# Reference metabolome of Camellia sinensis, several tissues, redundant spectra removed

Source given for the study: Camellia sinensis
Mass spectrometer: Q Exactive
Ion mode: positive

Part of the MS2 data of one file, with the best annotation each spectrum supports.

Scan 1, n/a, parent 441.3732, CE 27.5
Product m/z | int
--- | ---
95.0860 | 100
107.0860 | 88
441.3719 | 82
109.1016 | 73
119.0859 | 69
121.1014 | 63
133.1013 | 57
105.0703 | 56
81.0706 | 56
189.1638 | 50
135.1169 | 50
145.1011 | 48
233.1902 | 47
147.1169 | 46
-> The ion is C30H49O2+. (p = 0.99).
Peak assignments: 81.0706: C6H9+; 95.0860: C7H11+; 105.0703: C8H9+; 107.0860: C8H11+; 109.1016: C8H13+; 119.0859: C9H11+; 121.1014: C9H13+; 133.1013: C10H13+; 135.1169: C10H15+; 145.1011: C11H13+; 147.1169: C11H15+; 189.1638: C14H21+; 233.1902: C16H25O+; 441.3719: C30H49O2+ (precursor)

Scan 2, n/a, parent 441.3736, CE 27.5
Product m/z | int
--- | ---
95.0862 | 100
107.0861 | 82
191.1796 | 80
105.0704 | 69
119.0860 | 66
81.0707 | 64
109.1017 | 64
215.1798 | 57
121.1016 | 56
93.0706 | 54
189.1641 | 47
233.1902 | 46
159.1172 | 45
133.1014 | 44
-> The ion is C30H49O2+. (p = 1.00).
Peak assignments: 81.0707: C6H9+; 93.0706: C7H9+; 95.0862: C7H11+; 105.0704: C8H9+; 107.0861: C8H11+; 109.1017: C8H13+; 119.0860: C9H11+; 121.1016: C9H13+; 133.1014: C10H13+; 159.1172: C12H15+; 189.1641: C14H21+; 191.1796: C14H23+; 215.1798: C16H23+; 233.1902: C16H25O+

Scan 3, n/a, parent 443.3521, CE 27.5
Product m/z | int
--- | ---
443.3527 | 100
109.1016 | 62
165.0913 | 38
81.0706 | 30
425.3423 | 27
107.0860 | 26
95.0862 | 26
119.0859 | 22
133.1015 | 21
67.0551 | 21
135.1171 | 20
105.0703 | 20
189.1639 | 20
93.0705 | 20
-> The ion is C29H47O3+. Class: Steroids and steroid derivatives. (p = 0.99).
Peak assignments: 67.0551: C5H7+; 81.0706: C6H9+; 93.0705: C7H9+; 95.0862: C7H11+; 105.0703: C8H9+; 107.0860: C8H11+; 109.1016: C8H13+; 119.0859: C9H11+; 133.1015: C10H13+; 135.1171: C10H15+; 165.0913: C10H13O2+; 189.1639: C14H21+; 425.3423: C29H45O2+; 443.3527: C29H47O3+ (precursor)

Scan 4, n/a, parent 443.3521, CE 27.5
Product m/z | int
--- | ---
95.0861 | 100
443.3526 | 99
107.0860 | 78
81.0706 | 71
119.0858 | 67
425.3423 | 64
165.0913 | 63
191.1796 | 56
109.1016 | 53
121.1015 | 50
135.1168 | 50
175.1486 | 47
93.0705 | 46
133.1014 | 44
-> Ion C29H47O3+, likely [M+H]+ of C29H46O3; structure open. (p = 0.72).
Peak assignments: 81.0706: C6H9+; 93.0705: C7H9+; 95.0861: C7H11+; 107.0860: C8H11+; 109.1016: C8H13+; 119.0858: C9H11+; 121.1015: C9H13+; 133.1014: C10H13+; 135.1168: C10H15+; 165.0913: C10H13O2+; 175.1486: C13H19+; 191.1796: C14H23+; 425.3423: C29H45O2+; 443.3526: C29H47O3+ (precursor)

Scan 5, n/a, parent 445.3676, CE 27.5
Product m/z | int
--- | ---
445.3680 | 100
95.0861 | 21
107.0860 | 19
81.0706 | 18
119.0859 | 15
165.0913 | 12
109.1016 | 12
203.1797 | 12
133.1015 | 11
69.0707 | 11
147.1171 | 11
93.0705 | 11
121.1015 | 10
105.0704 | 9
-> The ion is C29H49O3+. (p = 1.00).
Peak assignments: 69.0707: C5H9+; 81.0706: C6H9+; 93.0705: C7H9+; 95.0861: C7H11+; 105.0704: C8H9+; 107.0860: C8H11+; 109.1016: C8H13+; 119.0859: C9H11+; 121.1015: C9H13+; 133.1015: C10H13+; 147.1171: C11H15+; 165.0913: C10H13O2+; 203.1797: C15H23+; 445.3680: C29H49O3+ (precursor)
